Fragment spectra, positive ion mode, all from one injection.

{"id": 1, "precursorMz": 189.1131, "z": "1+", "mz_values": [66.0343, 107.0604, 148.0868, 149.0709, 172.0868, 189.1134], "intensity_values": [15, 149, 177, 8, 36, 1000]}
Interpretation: The ion is C10H13N4+. tR 11.8 min.
Peak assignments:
  189.1134 C10H13N4+ (precursor)
  172.0868 C10H10N3+
  148.0868 C8H10N3+
  107.0604 C6H7N2+
  66.0343 C4H4N+

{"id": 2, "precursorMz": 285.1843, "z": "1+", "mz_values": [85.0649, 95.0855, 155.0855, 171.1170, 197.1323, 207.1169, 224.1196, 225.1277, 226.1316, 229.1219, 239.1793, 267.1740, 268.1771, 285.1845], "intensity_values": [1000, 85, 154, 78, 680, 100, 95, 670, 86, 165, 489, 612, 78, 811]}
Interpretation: The ion is C19H25O2+. tR 5.8 min.
Peak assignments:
  285.1845 C19H25O2+ (precursor)
  267.1740 C19H23O+
  239.1793 C18H23+
  229.1219 C15H17O2+
  225.1277 C16H17O+
  207.1169 C16H15+
  197.1323 C15H17+
  171.1170 C13H15+
  155.0855 C12H11+
  95.0855 C7H11+
  85.0649 C5H9O+

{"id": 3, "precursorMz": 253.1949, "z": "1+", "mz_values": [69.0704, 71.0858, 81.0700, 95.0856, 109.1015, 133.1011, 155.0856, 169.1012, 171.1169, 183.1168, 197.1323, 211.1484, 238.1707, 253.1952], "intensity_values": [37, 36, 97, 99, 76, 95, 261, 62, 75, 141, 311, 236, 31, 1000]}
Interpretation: The ion is C19H25+. tR 6.4 min.
Peak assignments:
  253.1952 C19H25+ (precursor)
  238.1707 C18H22+•
  211.1484 C16H19+
  197.1323 C15H17+
  183.1168 C14H15+
  171.1169 C13H15+
  169.1012 C13H13+
  155.0856 C12H11+
  133.1011 C10H13+
  109.1015 C8H13+
  95.0856 C7H11+
  81.0700 C6H9+
  71.0858 C5H11+
  69.0704 C5H9+

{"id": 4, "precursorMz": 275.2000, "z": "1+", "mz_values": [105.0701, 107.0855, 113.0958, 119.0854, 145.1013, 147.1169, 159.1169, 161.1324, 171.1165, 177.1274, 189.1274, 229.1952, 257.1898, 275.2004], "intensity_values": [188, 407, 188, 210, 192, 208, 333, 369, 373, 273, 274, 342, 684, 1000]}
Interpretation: The ion is C18H27O2+. tR 5.8 min.
Peak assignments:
  275.2004 C18H27O2+ (precursor)
  257.1898 C18H25O+
  229.1952 C17H25+
  189.1274 C13H17O+
  177.1274 C12H17O+
  171.1165 C13H15+
  161.1324 C12H17+
  159.1169 C12H15+
  147.1169 C11H15+
  145.1013 C11H13+
  119.0854 C9H11+
  113.0958 C7H13O+
  107.0855 C8H11+
  105.0701 C8H9+

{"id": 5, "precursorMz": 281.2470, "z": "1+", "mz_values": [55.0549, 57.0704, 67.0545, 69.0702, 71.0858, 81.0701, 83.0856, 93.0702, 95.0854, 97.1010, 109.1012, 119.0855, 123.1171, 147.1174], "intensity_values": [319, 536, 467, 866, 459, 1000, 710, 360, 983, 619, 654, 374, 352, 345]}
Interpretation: The ion is C18H33O2+. Likely class: Fatty Acyls. tR 5.9 min.
Peak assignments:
  147.1174 C11H15+
  123.1171 C9H15+
  119.0855 C9H11+
  109.1012 C8H13+
  97.1010 C7H13+
  95.0854 C7H11+
  93.0702 C7H9+
  83.0856 C6H11+
  81.0701 C6H9+
  71.0858 C5H11+
  69.0702 C5H9+
  67.0545 C5H7+
  57.0704 C4H9+
  55.0549 C4H7+

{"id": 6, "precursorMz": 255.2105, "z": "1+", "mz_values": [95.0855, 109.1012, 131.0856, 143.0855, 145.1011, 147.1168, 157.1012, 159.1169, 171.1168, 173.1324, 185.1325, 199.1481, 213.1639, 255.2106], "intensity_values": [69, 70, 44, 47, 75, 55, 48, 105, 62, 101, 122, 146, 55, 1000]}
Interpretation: The ion is C19H27+. tR 6.2 min.
Peak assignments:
  255.2106 C19H27+ (precursor)
  213.1639 C16H21+
  199.1481 C15H19+
  185.1325 C14H17+
  173.1324 C13H17+
  171.1168 C13H15+
  159.1169 C12H15+
  157.1012 C12H13+
  147.1168 C11H15+
  145.1011 C11H13+
  143.0855 C11H11+
  131.0856 C10H11+
  109.1012 C8H13+
  95.0855 C7H11+

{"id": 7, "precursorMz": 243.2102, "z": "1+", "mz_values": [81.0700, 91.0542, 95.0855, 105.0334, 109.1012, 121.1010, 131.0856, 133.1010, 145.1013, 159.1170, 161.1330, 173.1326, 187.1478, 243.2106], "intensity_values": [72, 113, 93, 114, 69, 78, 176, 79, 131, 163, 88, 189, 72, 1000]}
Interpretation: The ion is C18H27+. tR 6.9 min.
Structure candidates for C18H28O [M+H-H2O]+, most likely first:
  0.04 CCC=CCC=CCC=CC=CC(O)CC=CCC (in silico)
  0.03 CCC=CCC=CC=CC(O)CC=CCC=CCC (in silico)
  0.03 CCC=CCC=CCC=CCC=CC=CC(O)CC (in silico)
  0.90 none of these
Peak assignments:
  243.2106 C18H27+ (precursor)
  187.1478 C14H19+
  173.1326 C13H17+
  161.1330 C12H17+
  159.1170 C12H15+
  145.1013 C11H13+
  133.1010 C10H13+
  131.0856 C10H11+
  121.1010 C9H13+
  109.1012 C8H13+
  95.0855 C7H11+
  91.0542 C7H7+
  81.0700 C6H9+

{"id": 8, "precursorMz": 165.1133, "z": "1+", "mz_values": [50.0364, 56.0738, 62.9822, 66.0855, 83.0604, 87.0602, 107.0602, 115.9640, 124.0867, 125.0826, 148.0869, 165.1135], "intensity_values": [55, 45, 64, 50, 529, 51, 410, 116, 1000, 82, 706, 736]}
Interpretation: The ion is C8H13N4+. tR 9.3 min.
Peak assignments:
  165.1135 C8H13N4+ (precursor)
  148.0869 C8H10N3+
  125.0826 C5H9N4+
  124.0867 C6H10N3+
  107.0602 C6H7N2+
  83.0604 C4H7N2+

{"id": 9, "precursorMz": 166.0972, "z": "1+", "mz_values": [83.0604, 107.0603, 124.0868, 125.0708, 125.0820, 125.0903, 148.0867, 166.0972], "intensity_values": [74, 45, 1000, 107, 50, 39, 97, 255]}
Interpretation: Likely formula C8H11N3O ([M+H]+, ion C8H12N3O+). tR 11.8 min.
Structure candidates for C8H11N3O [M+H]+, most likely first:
  0.09 N-(2,5-dimethylpyrimidin-4-yl)acetamide, CC(=O)Nc1nc(C)ncc1C (in silico)
  0.04 CC(=O)Nc1cnc(C)nc1C (in silico)
  0.04 CC(=O)Nc1nc(C)cnc1C (in silico)
  0.83 none of these
Peak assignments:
  166.0972 C8H12N3O+ (precursor)
  148.0867 C8H10N3+
  125.0708 C6H9N2O+
  124.0868 C6H10N3+
  107.0603 C6H7N2+
  83.0604 C4H7N2+

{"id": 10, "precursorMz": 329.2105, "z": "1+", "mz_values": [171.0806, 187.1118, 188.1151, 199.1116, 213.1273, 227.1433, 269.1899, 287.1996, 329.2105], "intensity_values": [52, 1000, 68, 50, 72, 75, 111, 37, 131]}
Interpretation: The ion is C21H29O3+. Likely class: Prenol lipids. tR 7.0 min.
Peak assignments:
  329.2105 C21H29O3+ (precursor)
  269.1899 C19H25O+
  227.1433 C16H19O+
  213.1273 C15H17O+
  199.1116 C14H15O+
  187.1118 C13H15O+
  171.0806 C12H11O+

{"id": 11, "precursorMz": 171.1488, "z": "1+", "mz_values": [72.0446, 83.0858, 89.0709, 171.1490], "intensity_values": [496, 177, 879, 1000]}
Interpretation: Likely formula C9H18N2O ([M+H]+, ion C9H19N2O+). tR 10.0 min.
Structure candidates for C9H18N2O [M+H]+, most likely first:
  0.28 3-Cyclohexyl-1,1-dimethylurea, CN(C)C(=O)NC1CCCCC1
  0.72 none of these
Peak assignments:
  171.1490 C9H19N2O+ (precursor)
  89.0709 C3H9N2O+
  83.0858 C6H11+
  72.0446 C3H6NO+

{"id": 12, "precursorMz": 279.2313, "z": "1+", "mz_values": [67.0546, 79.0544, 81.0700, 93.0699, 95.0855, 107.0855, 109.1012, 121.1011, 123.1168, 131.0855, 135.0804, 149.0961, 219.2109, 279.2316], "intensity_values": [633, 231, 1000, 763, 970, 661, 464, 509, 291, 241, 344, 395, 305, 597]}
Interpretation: The ion is C18H31O2+. Likely class: Fatty Acyls. tR 6.3 min.
Peak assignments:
  279.2316 C18H31O2+ (precursor)
  219.2109 C16H27+
  149.0961 C10H13O+
  135.0804 C9H11O+
  131.0855 C10H11+
  123.1168 C9H15+
  121.1011 C9H13+
  109.1012 C8H13+
  107.0855 C8H11+
  95.0855 C7H11+
  93.0699 C7H9+
  81.0700 C6H9+
  79.0544 C6H7+
  67.0546 C5H7+

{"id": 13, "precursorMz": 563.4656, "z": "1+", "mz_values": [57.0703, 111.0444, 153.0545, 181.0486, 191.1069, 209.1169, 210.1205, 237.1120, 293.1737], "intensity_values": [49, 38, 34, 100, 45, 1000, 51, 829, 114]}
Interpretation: The ion is C35H63O5+. tR 10.3 min.
Peak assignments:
  293.1737 C17H25O4+
  237.1120 C13H17O4+
  209.1169 C12H17O3+
  191.1069 C12H15O2+
  181.0486 C9H9O4+
  57.0703 C4H9+

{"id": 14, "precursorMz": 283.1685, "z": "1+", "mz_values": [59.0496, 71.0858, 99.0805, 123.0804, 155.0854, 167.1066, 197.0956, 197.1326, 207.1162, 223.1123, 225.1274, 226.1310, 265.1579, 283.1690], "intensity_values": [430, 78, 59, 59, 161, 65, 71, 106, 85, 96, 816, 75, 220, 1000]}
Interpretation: The ion is C19H23O2+. tR 5.2 min.
Peak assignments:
  283.1690 C19H23O2+ (precursor)
  265.1579 C19H21O+
  225.1274 C16H17O+
  223.1123 C16H15O+
  207.1162 C16H15+
  197.1326 C15H17+
  197.0956 C14H13O+
  167.1066 C10H15O2+
  155.0854 C12H11+
  123.0804 C8H11O+
  99.0805 C6H11O+
  71.0858 C5H11+
  59.0496 C3H7O+

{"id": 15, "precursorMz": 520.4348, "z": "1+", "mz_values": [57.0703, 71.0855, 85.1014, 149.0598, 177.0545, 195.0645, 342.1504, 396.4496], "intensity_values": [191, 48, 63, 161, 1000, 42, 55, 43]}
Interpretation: Likely formula C32H54O4 ([M+NH4]+, ion C32H58NO4+). tR 10.0 min.
Peak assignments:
  195.0645 C10H11O4+
  177.0545 C10H9O3+
  149.0598 C9H9O2+
  85.1014 C6H13+
  71.0855 C5H11+
  57.0703 C4H9+

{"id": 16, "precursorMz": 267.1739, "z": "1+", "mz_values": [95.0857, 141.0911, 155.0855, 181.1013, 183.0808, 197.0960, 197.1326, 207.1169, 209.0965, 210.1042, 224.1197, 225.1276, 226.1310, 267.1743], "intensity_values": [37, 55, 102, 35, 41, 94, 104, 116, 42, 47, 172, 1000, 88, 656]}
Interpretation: The ion is C19H23O+. tR 5.5 min.
Peak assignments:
  267.1743 C19H23O+ (precursor)
  225.1276 C16H17O+
  224.1197 C16H16O+•
  209.0965 C15H13O+
  207.1169 C16H15+
  197.1326 C15H17+
  197.0960 C14H13O+
  183.0808 C13H11O+
  155.0855 C12H11+

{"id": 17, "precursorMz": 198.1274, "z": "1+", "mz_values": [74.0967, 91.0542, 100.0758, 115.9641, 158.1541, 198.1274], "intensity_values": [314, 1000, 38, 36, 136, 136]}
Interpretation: The ion is C14H16N+. Likely class: Benzene and substituted derivatives. tR 10.2 min.
Peak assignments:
  198.1274 C14H16N+ (precursor)
  91.0542 C7H7+

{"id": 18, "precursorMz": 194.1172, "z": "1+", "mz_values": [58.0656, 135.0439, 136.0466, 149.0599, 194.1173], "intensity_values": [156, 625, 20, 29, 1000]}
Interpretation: Likely formula C11H15NO2 ([M+H]+, ion C11H16NO2+). tR 9.2 min.
Structure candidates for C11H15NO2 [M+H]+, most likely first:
  0.14 1,3-Benzodioxolylbutanamine, CCC(N)Cc1ccc2c(c1)OCO2
  0.04 3-[[ethyl(methyl)amino]methyl]benzoic acid, CCN(C)Cc1cccc(C(=O)O)c1
  0.03 CNC(C)Cc1cccc(C(=O)O)c1 (in silico)
  0.79 none of these
Peak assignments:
  194.1173 C11H16NO2+ (precursor)
  149.0599 C9H9O2+
  135.0439 C8H7O2+
  58.0656 C3H8N+

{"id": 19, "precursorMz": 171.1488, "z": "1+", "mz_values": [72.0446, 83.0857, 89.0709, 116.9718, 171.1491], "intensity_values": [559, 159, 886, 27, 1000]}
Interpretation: Likely formula C9H18N2O ([M+H]+, ion C9H19N2O+). tR 9.5 min.
Structure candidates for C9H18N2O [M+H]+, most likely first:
  0.28 3-Cyclohexyl-1,1-dimethylurea, CN(C)C(=O)NC1CCCCC1
  0.72 none of these
Peak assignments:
  171.1491 C9H19N2O+ (precursor)
  89.0709 C3H9N2O+
  83.0857 C6H11+
  72.0446 C3H6NO+

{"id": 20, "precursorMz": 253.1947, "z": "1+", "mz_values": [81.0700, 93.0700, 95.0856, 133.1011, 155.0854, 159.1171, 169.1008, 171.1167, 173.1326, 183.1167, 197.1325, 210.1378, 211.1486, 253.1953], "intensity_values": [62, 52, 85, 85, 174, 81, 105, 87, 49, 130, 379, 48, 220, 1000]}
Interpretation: The ion is C19H25+. tR 5.4 min.
Peak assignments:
  253.1953 C19H25+ (precursor)
  211.1486 C16H19+
  197.1325 C15H17+
  183.1167 C14H15+
  173.1326 C13H17+
  171.1167 C13H15+
  169.1008 C13H13+
  159.1171 C12H15+
  155.0854 C12H11+
  133.1011 C10H13+
  95.0856 C7H11+
  93.0700 C7H9+
  81.0700 C6H9+

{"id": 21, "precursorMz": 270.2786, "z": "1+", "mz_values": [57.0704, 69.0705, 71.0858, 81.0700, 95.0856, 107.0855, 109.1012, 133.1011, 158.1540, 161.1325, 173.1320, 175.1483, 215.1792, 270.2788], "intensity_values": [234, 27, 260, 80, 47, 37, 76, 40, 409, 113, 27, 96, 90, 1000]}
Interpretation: Likely formula C17H35NO ([M+H]+, ion C17H36NO+). tR 7.9 min.
Structure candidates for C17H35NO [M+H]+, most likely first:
  0.10 N,N-bis(2-ethylhexyl)formamide, CCCCC(CC)CN(C=O)CC(CC)CCCC
  0.90 none of these
Peak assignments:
  270.2788 C17H36NO+ (precursor)
  158.1540 C9H20NO+
  109.1012 C8H13+
  107.0855 C8H11+
  95.0856 C7H11+
  81.0700 C6H9+
  71.0858 C5H11+
  69.0705 C5H9+
  57.0704 C4H9+

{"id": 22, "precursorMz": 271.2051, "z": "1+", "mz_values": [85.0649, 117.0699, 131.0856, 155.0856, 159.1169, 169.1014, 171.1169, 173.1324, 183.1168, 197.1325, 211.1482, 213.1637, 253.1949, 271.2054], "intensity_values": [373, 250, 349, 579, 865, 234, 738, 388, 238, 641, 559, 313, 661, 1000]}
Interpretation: The ion is C19H27O+. Likely class: Steroids and steroid derivatives. tR 5.5 min.
Peak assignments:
  271.2054 C19H27O+ (precursor)
  253.1949 C19H25+
  213.1637 C16H21+
  211.1482 C16H19+
  197.1325 C15H17+
  183.1168 C14H15+
  173.1324 C13H17+
  171.1169 C13H15+
  169.1014 C13H13+
  159.1169 C12H15+
  155.0856 C12H11+
  131.0856 C10H11+
  117.0699 C9H9+
  85.0649 C5H9O+

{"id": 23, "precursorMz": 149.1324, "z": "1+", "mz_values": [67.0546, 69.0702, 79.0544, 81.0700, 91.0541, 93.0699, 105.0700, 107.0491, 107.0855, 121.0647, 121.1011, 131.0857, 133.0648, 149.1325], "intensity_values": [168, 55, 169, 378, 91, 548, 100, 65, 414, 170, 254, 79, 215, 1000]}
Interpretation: The ion is C11H17+. tR 5.6 min.
Peak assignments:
  149.1325 C11H17+ (precursor)
  121.1011 C9H13+
  107.0855 C8H11+
  105.0700 C8H9+
  93.0699 C7H9+
  91.0541 C7H7+
  81.0700 C6H9+
  79.0544 C6H7+
  69.0702 C5H9+
  67.0546 C5H7+

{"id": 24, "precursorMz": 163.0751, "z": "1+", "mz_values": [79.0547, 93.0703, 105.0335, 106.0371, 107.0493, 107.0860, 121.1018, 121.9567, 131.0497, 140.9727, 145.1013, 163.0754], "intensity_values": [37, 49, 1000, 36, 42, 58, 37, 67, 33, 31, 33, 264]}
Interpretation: The ion is C10H11O2+. tR 6.6 min.
Structure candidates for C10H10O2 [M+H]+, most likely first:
  0.21 Allyl benzoate, C=CCOC(=O)c1ccccc1
  0.10 Benzoylacetone, CC(=O)CC(=O)c1ccccc1
  0.06 cyclopropyl benzoate, O=C(OC1CC1)c1ccccc1
  0.63 none of these
Peak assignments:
  163.0754 C10H11O2+ (precursor)
  107.0860 C8H11+
  107.0493 C7H7O+
  105.0335 C7H5O+
  93.0703 C7H9+

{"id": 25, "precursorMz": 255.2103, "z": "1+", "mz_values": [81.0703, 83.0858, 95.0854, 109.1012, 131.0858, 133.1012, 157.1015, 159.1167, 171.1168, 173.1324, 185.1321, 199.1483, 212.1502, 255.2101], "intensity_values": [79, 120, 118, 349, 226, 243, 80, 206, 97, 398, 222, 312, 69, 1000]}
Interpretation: The ion is C19H27+. tR 6.9 min.
Peak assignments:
  255.2101 C19H27+ (precursor)
  199.1483 C15H19+
  185.1321 C14H17+
  173.1324 C13H17+
  171.1168 C13H15+
  159.1167 C12H15+
  157.1015 C12H13+
  133.1012 C10H13+
  131.0858 C10H11+
  109.1012 C8H13+
  95.0854 C7H11+
  83.0858 C6H11+
  81.0703 C6H9+

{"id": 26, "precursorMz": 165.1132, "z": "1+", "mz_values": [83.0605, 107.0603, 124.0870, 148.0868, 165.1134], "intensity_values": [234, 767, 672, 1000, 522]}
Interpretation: The ion is C8H13N4+. tR 11.7 min.
Peak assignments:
  165.1134 C8H13N4+ (precursor)
  148.0868 C8H10N3+
  124.0870 C6H10N3+
  107.0603 C6H7N2+
  83.0605 C4H7N2+

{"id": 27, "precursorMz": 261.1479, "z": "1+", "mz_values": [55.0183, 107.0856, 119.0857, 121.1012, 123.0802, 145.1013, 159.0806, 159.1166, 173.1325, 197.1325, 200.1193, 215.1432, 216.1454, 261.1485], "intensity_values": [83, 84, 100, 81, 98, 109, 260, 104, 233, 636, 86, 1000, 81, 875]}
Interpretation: Likely formula C16H20O3 ([M+H]+, ion C16H21O3+). tR 5.3 min.
Peak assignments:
  261.1485 C16H21O3+ (precursor)
  215.1432 C15H19O+
  197.1325 C15H17+
  173.1325 C13H17+
  159.1166 C12H15+
  159.0806 C11H11O+
  145.1013 C11H13+
  123.0802 C8H11O+
  121.1012 C9H13+
  119.0857 C9H11+
  107.0856 C8H11+
  55.0183 C3H3O+

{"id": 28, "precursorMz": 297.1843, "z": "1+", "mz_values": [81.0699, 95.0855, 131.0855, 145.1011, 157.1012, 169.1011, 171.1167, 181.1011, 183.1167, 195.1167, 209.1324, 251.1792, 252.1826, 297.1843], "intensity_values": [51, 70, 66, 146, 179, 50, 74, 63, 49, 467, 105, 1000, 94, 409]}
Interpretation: The ion is C20H25O2+. Likely class: Prenol lipids. tR 5.7 min.
Peak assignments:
  297.1843 C20H25O2+ (precursor)
  251.1792 C19H23+
  209.1324 C16H17+
  195.1167 C15H15+
  183.1167 C14H15+
  181.1011 C14H13+
  171.1167 C13H15+
  169.1011 C13H13+
  157.1012 C12H13+
  145.1011 C11H13+
  131.0855 C10H11+
  95.0855 C7H11+
  81.0699 C6H9+

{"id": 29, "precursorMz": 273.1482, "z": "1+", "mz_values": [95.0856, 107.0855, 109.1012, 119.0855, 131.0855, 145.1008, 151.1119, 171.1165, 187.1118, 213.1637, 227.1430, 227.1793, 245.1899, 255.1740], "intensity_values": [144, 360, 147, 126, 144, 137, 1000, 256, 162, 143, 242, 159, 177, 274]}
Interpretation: The ion is C17H21O3+. tR 5.7 min.
Peak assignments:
  227.1430 C16H19O+
  187.1118 C13H15O+
  171.1165 C13H15+
  151.1119 C10H15O+
  145.1008 C11H13+
  131.0855 C10H11+
  119.0855 C9H11+
  109.1012 C8H13+
  107.0855 C8H11+
  95.0856 C7H11+

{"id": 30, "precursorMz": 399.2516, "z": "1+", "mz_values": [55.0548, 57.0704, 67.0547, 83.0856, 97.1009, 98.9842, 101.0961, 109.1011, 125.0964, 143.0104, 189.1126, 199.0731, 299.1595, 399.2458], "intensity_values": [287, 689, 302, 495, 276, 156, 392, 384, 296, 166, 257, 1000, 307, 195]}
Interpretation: Best structure, with high confidence: Tri(butoxyethyl)phosphate, CCCCOCCOP(=O)(OCCOCCCC)OCCOCCCC (C18H39O7P, [M+H]+). Likely class: Organic phosphoric acids and derivatives. tR 6.6 min.
Structure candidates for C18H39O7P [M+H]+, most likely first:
  0.92 Tri(butoxyethyl)phosphate, CCCCOCCOP(=O)(OCCOCCCC)OCCOCCCC
  0.08 none of these
Peak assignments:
  399.2458 C18H40O7P+ (precursor)
  199.0731 C6H16O5P+
  189.1126 C9H17O4+
  143.0104 C2H8O5P+
  125.0964 C8H13O+
  109.1011 C8H13+
  101.0961 C6H13O+ from *CCOCCCC
  98.9842 H4O4P+
  97.1009 C7H13+
  83.0856 C6H11+
  67.0547 C5H7+
  57.0704 C4H9+ from *CCCC
  55.0548 C4H7+

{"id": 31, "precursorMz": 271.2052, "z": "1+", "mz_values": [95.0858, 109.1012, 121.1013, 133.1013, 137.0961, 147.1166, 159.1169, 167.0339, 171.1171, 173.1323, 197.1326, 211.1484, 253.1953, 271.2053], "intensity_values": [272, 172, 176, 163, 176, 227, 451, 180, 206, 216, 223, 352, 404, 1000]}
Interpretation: The ion is C19H27O+. Likely class: Steroids and steroid derivatives. tR 6.0 min.
Peak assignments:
  271.2053 C19H27O+ (precursor)
  253.1953 C19H25+
  211.1484 C16H19+
  197.1326 C15H17+
  173.1323 C13H17+
  171.1171 C13H15+
  159.1169 C12H15+
  147.1166 C11H15+
  137.0961 C9H13O+
  133.1013 C10H13+
  121.1013 C9H13+
  109.1012 C8H13+
  95.0858 C7H11+

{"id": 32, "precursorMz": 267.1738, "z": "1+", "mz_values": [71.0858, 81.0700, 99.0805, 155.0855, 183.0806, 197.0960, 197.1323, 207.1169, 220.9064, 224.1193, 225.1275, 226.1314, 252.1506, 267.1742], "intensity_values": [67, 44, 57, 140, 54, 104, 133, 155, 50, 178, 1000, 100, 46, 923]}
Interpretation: The ion is C19H23O+. tR 6.9 min.
Peak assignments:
  267.1742 C19H23O+ (precursor)
  225.1275 C16H17O+
  224.1193 C16H16O+•
  207.1169 C16H15+
  197.1323 C15H17+
  197.0960 C14H13O+
  183.0806 C13H11O+
  155.0855 C12H11+
  99.0805 C6H11O+
  81.0700 C6H9+
  71.0858 C5H11+

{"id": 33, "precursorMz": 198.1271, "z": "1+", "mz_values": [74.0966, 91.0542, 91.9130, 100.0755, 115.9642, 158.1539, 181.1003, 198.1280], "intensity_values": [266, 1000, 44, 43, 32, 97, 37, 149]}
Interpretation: The ion is C14H16N+. Likely class: Benzene and substituted derivatives. tR 11.7 min.
Peak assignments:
  198.1280 C14H16N+ (precursor)
  91.0542 C7H7+

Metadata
Mass spectrometer: Q Exactive
Preparation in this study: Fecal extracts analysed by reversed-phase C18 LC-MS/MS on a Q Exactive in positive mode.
Run type: medium control
Project: ONR Primary - Rat - fecal
